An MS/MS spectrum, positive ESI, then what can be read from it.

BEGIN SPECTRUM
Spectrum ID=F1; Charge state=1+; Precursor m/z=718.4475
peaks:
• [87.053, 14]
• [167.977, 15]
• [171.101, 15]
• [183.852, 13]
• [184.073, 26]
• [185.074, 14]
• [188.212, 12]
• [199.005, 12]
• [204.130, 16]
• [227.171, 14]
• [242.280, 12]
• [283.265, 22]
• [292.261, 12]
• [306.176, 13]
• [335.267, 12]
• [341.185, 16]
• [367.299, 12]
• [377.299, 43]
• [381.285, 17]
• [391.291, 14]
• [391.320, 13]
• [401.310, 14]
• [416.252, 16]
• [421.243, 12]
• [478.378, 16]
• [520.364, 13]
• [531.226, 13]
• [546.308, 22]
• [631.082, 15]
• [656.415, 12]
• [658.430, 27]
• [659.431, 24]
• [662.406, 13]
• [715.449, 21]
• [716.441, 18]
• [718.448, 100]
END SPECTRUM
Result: Level 3: PC 32:8 | C40H64NO8P | [M+H]+. Only the total of carbons and double bonds is known. RT 547 s.
Annotated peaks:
  171.101: C9H15O3+
  184.073: C5H15NO4P+
  283.265: C18H35O2+
  391.320: C25H43O3+
  401.310: C29H39N+•
  659.431: C38H62NO6P+•

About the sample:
Source: Mus musculus
Acquired on: maXis
Run details: genotype: specific pathogen free; sex: female; health: healthy; method: extraction methanol-water (1:1); C18 positive ESI; extract: methanol-water (1:1)
Data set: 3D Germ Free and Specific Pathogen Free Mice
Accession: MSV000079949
